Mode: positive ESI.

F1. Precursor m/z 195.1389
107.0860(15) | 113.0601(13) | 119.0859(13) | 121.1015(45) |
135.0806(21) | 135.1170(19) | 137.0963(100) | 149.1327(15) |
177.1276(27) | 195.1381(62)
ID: The ion is C12H19O2+. RT = 6.8 min.
Fragment ions: m/z 195.1381 precursor | m/z 177.1276 C12H17O+ loss of H2O | m/z 149.1327 C11H17+ loss of CH2O2 | m/z 137.0963 C9H13O+ loss of C3H6O | m/z 135.1170 C10H15+ loss of C2H4O2 | m/z 135.0806 C9H11O+ loss of C3H8O | m/z 121.1015 C9H13+ loss of C3H6O2 | m/z 119.0859 C9H11+ loss of C3H8O2 | m/z 113.0601 C6H9O2+ loss of C6H10 | m/z 107.0860 C8H11+ loss of C4H8O2

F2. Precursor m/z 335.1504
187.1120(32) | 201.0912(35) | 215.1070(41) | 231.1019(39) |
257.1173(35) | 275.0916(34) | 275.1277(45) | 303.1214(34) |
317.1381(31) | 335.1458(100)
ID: No confident match or formula. RT = 6.5 min

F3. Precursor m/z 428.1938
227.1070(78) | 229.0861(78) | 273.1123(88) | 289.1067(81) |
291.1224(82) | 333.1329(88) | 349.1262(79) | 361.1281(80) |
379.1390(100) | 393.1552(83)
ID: C20H30NO9+; most likely C20H26O9 as [M+NH4]+. No structure assigned. RT = 6.7 min.
Fragment ions: m/z 393.1552 C20H25O8+ loss of H2O + NH3 | m/z 379.1390 C19H23O8+ loss of CH7NO | m/z 361.1281 C19H21O7+ loss of CH9NO2 | m/z 333.1329 C18H21O6+ loss of C2H9NO3 | m/z 291.1224 C16H19O5+ | m/z 229.0861 C14H13O3+ | m/z 227.1070 C15H15O2+

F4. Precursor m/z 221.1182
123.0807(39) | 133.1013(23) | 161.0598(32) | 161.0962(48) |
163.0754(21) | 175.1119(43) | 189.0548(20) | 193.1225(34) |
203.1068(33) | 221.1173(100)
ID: The ion is C13H17O3+. RT = 6.7 min.
Fragment ions: m/z 221.1173 precursor | m/z 203.1068 C13H15O2+ loss of H2O | m/z 193.1225 C12H17O2+ loss of CO | m/z 175.1119 C12H15O+ loss of CH2O2 | m/z 163.0754 C10H11O2+ loss of C3H6O | m/z 161.0962 C11H13O+ loss of C2H4O2 | m/z 161.0598 C10H9O2+ loss of C3H8O | m/z 133.1013 C10H13+ loss of C3H4O3 | m/z 123.0807 C8H11O+ loss of C5H6O2

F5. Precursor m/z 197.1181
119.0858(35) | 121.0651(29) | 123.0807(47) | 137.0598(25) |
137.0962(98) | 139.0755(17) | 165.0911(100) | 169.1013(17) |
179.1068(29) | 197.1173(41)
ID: The ion is C11H17O3+. RT = 6.6 min.
Fragment ions: m/z 197.1173 precursor | m/z 179.1068 C11H15O2+ loss of H2O | m/z 165.0911 C10H13O2+ loss of CH4O | m/z 139.0755 C8H11O2+ loss of C3H6O | m/z 137.0962 C9H13O+ loss of C2H4O2 | m/z 137.0598 C8H9O2+ loss of C3H8O | m/z 123.0807 C8H11O+ loss of C3H6O2 | m/z 121.0651 C8H9O+ loss of C3H8O2 | m/z 119.0858 C9H11+ loss of C2H6O3

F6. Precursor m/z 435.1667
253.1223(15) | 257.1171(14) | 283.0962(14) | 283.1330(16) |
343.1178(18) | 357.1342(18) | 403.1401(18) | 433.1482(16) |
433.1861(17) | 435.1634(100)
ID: C22H27O9+; most likely C22H26O9 as [M+H]+. No structure assigned. RT = 6.7 min.
Fragment ions: m/z 435.1634 precursor | m/z 403.1401 C21H23O8+ loss of CH4O | m/z 357.1342 C20H21O6+ loss of C2H6O3 | m/z 343.1178 C19H19O6+ loss of C3H8O3 | m/z 283.1330 C18H19O3+ | m/z 283.0962 C17H15O4+ | m/z 257.1171 C16H17O3+ | m/z 253.1223 C17H17O2+

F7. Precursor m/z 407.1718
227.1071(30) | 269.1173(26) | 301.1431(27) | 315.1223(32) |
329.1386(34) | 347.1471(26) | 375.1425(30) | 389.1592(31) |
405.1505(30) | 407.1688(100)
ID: The ion is C21H27O8+. RT = 6.7 min.
Fragment ions: m/z 407.1688 precursor | m/z 389.1592 C21H25O7+ loss of H2O | m/z 329.1386 C19H21O5+ loss of C2H6O3 | m/z 315.1223 C18H19O5+ loss of C3H8O3 | m/z 301.1431 C18H21O4+ | m/z 269.1173 C17H17O3+ | m/z 227.1071 C15H15O2+

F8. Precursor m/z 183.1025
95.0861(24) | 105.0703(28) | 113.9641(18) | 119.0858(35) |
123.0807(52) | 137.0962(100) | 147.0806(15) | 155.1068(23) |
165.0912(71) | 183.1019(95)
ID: The ion is C10H15O3+. RT = 6.5 min.
Fragment ions: m/z 183.1019 precursor | m/z 165.0912 C10H13O2+ loss of H2O | m/z 155.1068 C9H15O2+ loss of CO | m/z 147.0806 C10H11O+ loss of 2 H2O | m/z 137.0962 C9H13O+ loss of CH2O2 | m/z 123.0807 C8H11O+ loss of C2H4O2 | m/z 119.0858 C9H11+ loss of CH2O2 + H2O | m/z 105.0703 C8H9+ loss of C2H6O3 | m/z 95.0861 C7H11+ loss of C3H4O3

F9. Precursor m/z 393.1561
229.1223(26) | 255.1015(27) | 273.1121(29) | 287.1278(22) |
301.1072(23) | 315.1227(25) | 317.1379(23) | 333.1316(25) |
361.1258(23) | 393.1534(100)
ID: The ion is C20H25O8+. RT = 6.6 min.
Fragment ions: m/z 393.1534 precursor | m/z 317.1379 C18H21O5+ loss of C2H4O3 | m/z 315.1227 C18H19O5+ loss of C2H6O3 | m/z 301.1072 C17H17O5+ loss of C3H8O3 | m/z 287.1278 C17H19O4+ | m/z 273.1121 C16H17O4+ | m/z 255.1015 C16H15O3+ | m/z 229.1223 C15H17O2+

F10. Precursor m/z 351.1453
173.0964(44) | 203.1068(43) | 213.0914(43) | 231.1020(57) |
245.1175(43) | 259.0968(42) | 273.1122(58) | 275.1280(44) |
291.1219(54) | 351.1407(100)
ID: Unassigned. RT = 6.7 min

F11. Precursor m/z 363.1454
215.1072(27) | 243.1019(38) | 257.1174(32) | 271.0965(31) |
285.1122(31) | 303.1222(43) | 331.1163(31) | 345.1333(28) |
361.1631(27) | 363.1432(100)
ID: The ion is C19H23O7+. RT = 6.5 min.
Fragment ions: m/z 363.1432 precursor | m/z 345.1333 C19H21O6+ loss of H2O | m/z 303.1222 C17H19O5+ loss of C2H4O2 | m/z 285.1122 C17H17O4+ loss of C2H6O3 | m/z 271.0965 C16H15O4+ loss of C3H8O3 | m/z 257.1174 C16H17O3+ | m/z 243.1019 C15H15O3+ | m/z 215.1072 C14H15O2+

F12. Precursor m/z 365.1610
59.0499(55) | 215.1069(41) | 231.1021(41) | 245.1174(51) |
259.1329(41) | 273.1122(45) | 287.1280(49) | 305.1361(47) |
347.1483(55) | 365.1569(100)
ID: Not annotated. RT = 6.6 min

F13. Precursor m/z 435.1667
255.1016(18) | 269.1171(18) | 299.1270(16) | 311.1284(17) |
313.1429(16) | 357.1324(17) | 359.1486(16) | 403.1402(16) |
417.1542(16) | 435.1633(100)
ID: The ion is C22H27O9+. RT = 6.6 min.
Fragment ions: m/z 435.1633 precursor | m/z 417.1542 C22H25O8+ loss of H2O | m/z 403.1402 C21H23O8+ loss of CH4O | m/z 359.1486 C20H23O6+ loss of C2H4O3 | m/z 357.1324 C20H21O6+ loss of C2H6O3 | m/z 313.1429 C19H21O4+ | m/z 311.1284 C19H19O4+ | m/z 299.1270 C18H19O4+ | m/z 269.1171 C17H17O3+ | m/z 255.1016 C16H15O3+

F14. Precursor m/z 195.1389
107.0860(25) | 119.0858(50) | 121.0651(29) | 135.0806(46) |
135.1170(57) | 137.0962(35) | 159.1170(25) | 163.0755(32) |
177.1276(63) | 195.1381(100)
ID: The ion is C12H19O2+. RT = 6.7 min.
Fragment ions: m/z 195.1381 precursor | m/z 177.1276 C12H17O+ loss of H2O | m/z 159.1170 C12H15+ loss of 2 H2O | m/z 137.0962 C9H13O+ loss of C3H6O | m/z 135.1170 C10H15+ loss of C2H4O2 | m/z 135.0806 C9H11O+ loss of C3H8O | m/z 121.0651 C8H9O+ loss of C4H10O | m/z 119.0858 C9H11+ loss of C3H8O2 | m/z 107.0860 C8H11+ loss of C4H8O2

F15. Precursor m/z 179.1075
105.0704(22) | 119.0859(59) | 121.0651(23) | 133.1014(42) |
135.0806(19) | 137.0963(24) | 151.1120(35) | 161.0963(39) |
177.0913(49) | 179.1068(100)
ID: The ion is C11H15O2+. RT = 6.7 min.
Fragment ions: m/z 179.1068 precursor | m/z 161.0963 C11H13O+ loss of H2O | m/z 151.1120 C10H15O+ loss of CO | m/z 137.0963 C9H13O+ loss of C2H2O | m/z 135.0806 C9H11O+ loss of C2H4O | m/z 133.1014 C10H13+ loss of CH2O2 | m/z 121.0651 C8H9O+ loss of C3H6O | m/z 119.0859 C9H11+ loss of C2H4O2 | m/z 105.0704 C8H9+ loss of C3H6O2

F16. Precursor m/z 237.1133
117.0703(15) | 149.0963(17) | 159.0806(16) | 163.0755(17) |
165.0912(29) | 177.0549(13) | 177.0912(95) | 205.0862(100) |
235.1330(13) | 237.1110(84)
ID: No confident match or formula. RT = 6.5 min

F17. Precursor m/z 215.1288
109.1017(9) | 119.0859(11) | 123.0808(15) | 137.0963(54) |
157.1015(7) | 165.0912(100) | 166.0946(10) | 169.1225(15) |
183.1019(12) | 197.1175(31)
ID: The ion is C11H19O4+. RT = 6.5 min.
Fragment ions: m/z 197.1175 C11H17O3+ loss of H2O | m/z 183.1019 C10H15O3+ loss of CH4O | m/z 169.1225 C10H17O2+ loss of CH2O2 | m/z 165.0912 C10H13O2+ loss of CH6O2 | m/z 137.0963 C9H13O+ loss of C2H6O3 | m/z 123.0808 C8H11O+ loss of C3H8O3 | m/z 119.0859 C9H11+ loss of C2H8O4 | m/z 109.1017 C8H13+

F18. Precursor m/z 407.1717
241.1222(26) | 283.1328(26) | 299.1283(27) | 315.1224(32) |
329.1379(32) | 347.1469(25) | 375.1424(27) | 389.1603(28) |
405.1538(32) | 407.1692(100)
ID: The ion is C21H27O8+. RT = 6.8 min.
Fragment ions: m/z 407.1692 precursor | m/z 389.1603 C21H25O7+ loss of H2O | m/z 329.1379 C19H21O5+ loss of C2H6O3 | m/z 315.1224 C18H19O5+ loss of C3H8O3 | m/z 299.1283 C18H19O4+ | m/z 283.1328 C18H19O3+ | m/z 241.1222 C16H17O2+

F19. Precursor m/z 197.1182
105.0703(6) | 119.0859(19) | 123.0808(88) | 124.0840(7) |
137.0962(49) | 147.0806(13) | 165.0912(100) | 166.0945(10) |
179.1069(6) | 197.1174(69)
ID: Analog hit: Methyl jasmonate | CCC=CCC1C(=O)CCC1CC(=O)OC | [M+H]+ | delta -28.0313 | -C2H4. So [M+H]+ of C11H16O3. The formula is firmer than the structure. Co-elutes with F17, which gives this ion as a fragment: possibly formed in the source. RT = 6.5 min.
Fragment ions: m/z 197.1174 precursor | m/z 179.1069 C11H15O2+ loss of H2O | m/z 165.0912 C10H13O2+ loss of CH4O | m/z 147.0806 C10H11O+ loss of CH6O2 | m/z 137.0962 C9H13O+ loss of C2H4O2 | m/z 123.0808 C8H11O+ loss of C3H6O2 | m/z 119.0859 C9H11+ loss of C2H6O3 | m/z 105.0703 C8H9+ loss of C3H8O3

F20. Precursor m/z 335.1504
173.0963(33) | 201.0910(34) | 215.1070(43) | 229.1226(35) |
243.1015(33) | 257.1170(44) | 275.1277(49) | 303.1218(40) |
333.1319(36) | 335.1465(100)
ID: Unknown. RT = 6.8 min

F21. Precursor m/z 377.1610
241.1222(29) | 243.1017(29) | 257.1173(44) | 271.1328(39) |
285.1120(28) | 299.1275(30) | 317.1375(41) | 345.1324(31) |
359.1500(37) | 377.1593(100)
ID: C20H25O7+; most likely C20H24O7 as [M+H]+. No structure assigned. RT = 6.7 min.
Fragment ions: m/z 377.1593 precursor | m/z 359.1500 C20H23O6+ loss of H2O | m/z 345.1324 C19H21O6+ loss of CH4O | m/z 317.1375 C18H21O5+ loss of C2H4O2 | m/z 299.1275 C18H19O4+ loss of C2H6O3 | m/z 285.1120 C17H17O4+ loss of C3H8O3 | m/z 271.1328 C17H19O3+ | m/z 257.1173 C16H17O3+ | m/z 243.1017 C15H15O3+ | m/z 241.1222 C16H17O2+

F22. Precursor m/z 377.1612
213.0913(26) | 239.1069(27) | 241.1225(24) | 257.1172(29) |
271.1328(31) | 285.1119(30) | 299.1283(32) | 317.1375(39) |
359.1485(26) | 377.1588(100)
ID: The ion is C20H25O7+. RT = 6.8 min.
Fragment ions: m/z 377.1588 precursor | m/z 359.1485 C20H23O6+ loss of H2O | m/z 317.1375 C18H21O5+ loss of C2H4O2 | m/z 299.1283 C18H19O4+ loss of C2H6O3 | m/z 285.1119 C17H17O4+ loss of C3H8O3 | m/z 271.1328 C17H19O3+ | m/z 257.1172 C16H17O3+ | m/z 241.1225 C16H17O2+ | m/z 239.1069 C16H15O2+ | m/z 213.0913 C14H13O2+

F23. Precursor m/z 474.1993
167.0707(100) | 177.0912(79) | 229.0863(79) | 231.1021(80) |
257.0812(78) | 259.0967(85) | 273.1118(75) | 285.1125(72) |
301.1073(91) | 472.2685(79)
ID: No annotation. RT = 6.6 min

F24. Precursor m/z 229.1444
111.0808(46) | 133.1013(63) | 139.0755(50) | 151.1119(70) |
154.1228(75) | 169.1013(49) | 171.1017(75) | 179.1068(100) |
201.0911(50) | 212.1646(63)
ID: C12H21O4+; most likely C12H20O4 as [M+H]+. No structure assigned. RT = 6.6 min.
Fragment ions: m/z 179.1068 C11H15O2+ loss of CH6O2 | m/z 171.1017 C9H15O3+ loss of C3H6O | m/z 151.1119 C10H15O+ loss of C2H6O3 | m/z 139.0755 C8H11O2+ loss of C4H10O2 | m/z 133.1013 C10H13+ loss of C2H8O4 | m/z 111.0808 C7H11O+

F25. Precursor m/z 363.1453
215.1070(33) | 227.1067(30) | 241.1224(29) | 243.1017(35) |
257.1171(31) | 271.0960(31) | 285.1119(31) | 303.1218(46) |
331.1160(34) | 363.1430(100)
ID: C19H23O7+; most likely C19H22O7 as [M+H]+. No structure assigned. RT = 6.6 min.
Fragment ions: m/z 363.1430 precursor | m/z 303.1218 C17H19O5+ loss of C2H4O2 | m/z 285.1119 C17H17O4+ loss of C2H6O3 | m/z 271.0960 C16H15O4+ loss of C3H8O3 | m/z 257.1171 C16H17O3+ | m/z 243.1017 C15H15O3+ | m/z 241.1224 C16H17O2+ | m/z 227.1067 C15H15O2+ | m/z 215.1070 C14H15O2+
Chance of each structure for C19H22O7 [M+H]+: Nagilactone C, CC(C)c1oc(=O)cc2c1C(O)C1OC(=O)C3(C)C(O)C4OC4C2(C)C13 (14%) | none of these (86%)

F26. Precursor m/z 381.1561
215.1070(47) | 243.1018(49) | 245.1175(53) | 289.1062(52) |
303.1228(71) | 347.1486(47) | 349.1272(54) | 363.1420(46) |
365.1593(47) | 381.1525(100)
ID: No confident match or formula. RT = 6.7 min

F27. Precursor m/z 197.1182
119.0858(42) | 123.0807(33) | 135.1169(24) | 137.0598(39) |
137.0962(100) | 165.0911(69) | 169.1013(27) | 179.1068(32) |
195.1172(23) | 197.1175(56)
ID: The ion is C11H17O3+. RT = 6.7 min.
Fragment ions: m/z 197.1175 precursor | m/z 179.1068 C11H15O2+ loss of H2O | m/z 165.0911 C10H13O2+ loss of CH4O | m/z 137.0962 C9H13O+ loss of C2H4O2 | m/z 137.0598 C8H9O2+ loss of C3H8O | m/z 135.1169 C10H15+ loss of CH2O3 | m/z 123.0807 C8H11O+ loss of C3H6O2 | m/z 119.0858 C9H11+ loss of C2H6O3

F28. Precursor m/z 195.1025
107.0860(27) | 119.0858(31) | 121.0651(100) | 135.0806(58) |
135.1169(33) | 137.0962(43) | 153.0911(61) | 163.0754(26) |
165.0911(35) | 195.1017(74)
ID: The ion is C11H15O3+. RT = 6.6 min.
Fragment ions: m/z 195.1017 precursor | m/z 165.0911 C10H13O2+ loss of CH2O | m/z 163.0754 C10H11O2+ loss of CH4O | m/z 153.0911 C9H13O2+ loss of C2H2O | m/z 137.0962 C9H13O+ loss of C2H2O2 | m/z 135.0806 C9H11O+ loss of C2H4O2 | m/z 121.0651 C8H9O+ loss of C3H6O2 | m/z 119.0858 C9H11+ loss of C2H4O3 | m/z 107.0860 C8H11+ loss of C3H4O3

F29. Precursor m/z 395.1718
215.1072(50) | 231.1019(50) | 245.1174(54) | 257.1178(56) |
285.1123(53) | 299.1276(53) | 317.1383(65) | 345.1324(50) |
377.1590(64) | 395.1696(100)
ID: The ion is C20H27O8+. RT = 6.8 min.
Fragment ions: m/z 395.1696 precursor | m/z 377.1590 C20H25O7+ loss of H2O | m/z 345.1324 C19H21O6+ loss of CH6O2 | m/z 317.1383 C18H21O5+ loss of C2H6O3 | m/z 299.1276 C18H19O4+ loss of C2H8O4 | m/z 285.1123 C17H17O4+ | m/z 257.1178 C16H17O3+ | m/z 245.1174 C15H17O3+ | m/z 231.1019 C14H15O3+ | m/z 215.1072 C14H15O2+

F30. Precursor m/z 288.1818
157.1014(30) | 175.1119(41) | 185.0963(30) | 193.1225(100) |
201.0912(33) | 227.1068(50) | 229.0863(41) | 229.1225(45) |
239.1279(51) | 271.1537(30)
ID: C14H26NO5+; most likely C14H22O5 as [M+NH4]+. No structure assigned. RT = 6.8 min.
Fragment ions: m/z 271.1537 C14H23O5+ loss of NH3 | m/z 239.1279 C13H19O4+ loss of CH7NO | m/z 193.1225 C12H17O2+ loss of C2H9NO3 | m/z 185.0963 C13H13O+ | m/z 175.1119 C12H15O+ | m/z 157.1014 C12H13+

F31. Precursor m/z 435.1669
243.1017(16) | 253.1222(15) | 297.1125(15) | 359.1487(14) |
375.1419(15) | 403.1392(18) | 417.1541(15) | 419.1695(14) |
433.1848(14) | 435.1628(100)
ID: No annotation. RT = 6.8 min

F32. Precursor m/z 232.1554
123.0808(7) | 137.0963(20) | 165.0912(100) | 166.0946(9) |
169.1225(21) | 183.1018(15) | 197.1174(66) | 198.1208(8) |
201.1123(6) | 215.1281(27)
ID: The ion is C11H22NO4+. RT = 6.6 min.
Fragment ions: m/z 215.1281 C11H19O4+ loss of NH3 | m/z 201.1123 C10H17O4+ loss of CH5N | m/z 197.1174 C11H17O3+ loss of H2O + NH3 | m/z 183.1018 C10H15O3+ loss of CH7NO | m/z 169.1225 C10H17O2+ loss of CH5NO2 | m/z 165.0912 C10H13O2+ loss of CH9NO2 | m/z 137.0963 C9H13O+ loss of C2H9NO3 | m/z 123.0808 C8H11O+

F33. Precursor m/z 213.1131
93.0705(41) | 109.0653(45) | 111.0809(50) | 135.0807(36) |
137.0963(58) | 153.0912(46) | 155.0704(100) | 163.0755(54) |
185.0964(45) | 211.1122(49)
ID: C11H17O4+; most likely C11H16O4 as [M+H]+. No structure assigned. RT = 6.7 min.
Fragment ions: m/z 163.0755 C10H11O2+ loss of CH6O2 | m/z 155.0704 C8H11O3+ loss of C3H6O | m/z 153.0912 C9H13O2+ loss of C2H4O2 | m/z 137.0963 C9H13O+ loss of C2H4O3 | m/z 135.0807 C9H11O+ loss of C2H6O3 | m/z 111.0809 C7H11O+ | m/z 109.0653 C7H9O+ | m/z 93.0705 C7H9+

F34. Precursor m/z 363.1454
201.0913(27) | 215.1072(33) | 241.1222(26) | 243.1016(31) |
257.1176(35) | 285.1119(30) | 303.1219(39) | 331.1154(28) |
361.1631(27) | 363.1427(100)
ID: The ion is C19H23O7+. RT = 6.7 min.
Fragment ions: m/z 363.1427 precursor | m/z 303.1219 C17H19O5+ loss of C2H4O2 | m/z 285.1119 C17H17O4+ loss of C2H6O3 | m/z 257.1176 C16H17O3+ | m/z 243.1016 C15H15O3+ | m/z 241.1222 C16H17O2+ | m/z 215.1072 C14H15O2+ | m/z 201.0913 C13H13O2+

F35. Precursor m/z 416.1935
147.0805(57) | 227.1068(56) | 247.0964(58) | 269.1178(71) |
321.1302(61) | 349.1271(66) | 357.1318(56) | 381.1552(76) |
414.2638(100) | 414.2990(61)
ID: Not annotated. RT = 6.6 min

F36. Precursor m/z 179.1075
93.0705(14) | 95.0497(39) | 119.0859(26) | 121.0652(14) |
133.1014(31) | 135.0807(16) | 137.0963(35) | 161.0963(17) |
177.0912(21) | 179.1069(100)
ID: The ion is C11H15O2+. RT = 6.6 min.
Fragment ions: m/z 179.1069 precursor | m/z 161.0963 C11H13O+ loss of H2O | m/z 137.0963 C9H13O+ loss of C2H2O | m/z 135.0807 C9H11O+ loss of C2H4O | m/z 133.1014 C10H13+ loss of CH2O2 | m/z 121.0652 C8H9O+ loss of C3H6O | m/z 119.0859 C9H11+ loss of C2H4O2 | m/z 95.0497 C6H7O+ loss of C5H8O | m/z 93.0705 C7H9+ loss of C4H6O2

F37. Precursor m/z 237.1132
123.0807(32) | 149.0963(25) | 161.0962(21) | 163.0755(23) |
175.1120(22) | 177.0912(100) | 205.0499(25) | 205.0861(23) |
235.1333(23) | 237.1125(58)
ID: C13H17O4+; most likely C13H16O4 as [M+H]+. No structure assigned. RT = 6.7 min.
Fragment ions: m/z 237.1125 precursor | m/z 205.0861 C12H13O3+ loss of CH4O | m/z 177.0912 C11H13O2+ loss of C2H4O2 | m/z 175.1120 C12H15O+ loss of CH2O3 | m/z 163.0755 C10H11O2+ loss of C3H6O2 | m/z 161.0962 C11H13O+ loss of C2H4O3 | m/z 149.0963 C10H13O+ loss of C3H4O3 | m/z 123.0807 C8H11O+

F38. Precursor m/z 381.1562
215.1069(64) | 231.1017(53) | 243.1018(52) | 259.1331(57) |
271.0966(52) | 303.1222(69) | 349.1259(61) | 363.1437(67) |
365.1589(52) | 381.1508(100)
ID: Unassigned. RT = 6.6 min

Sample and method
Listed for the study as a whole: Synechococcus, environmental samples
Acquired on: Q Exactive HF-X
Preparation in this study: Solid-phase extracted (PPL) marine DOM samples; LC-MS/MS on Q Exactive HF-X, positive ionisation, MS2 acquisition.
Method: positive mode, MS2, Q Exactive HF-X
Project: DOM Interlab-LCMS 2021 - lab 18
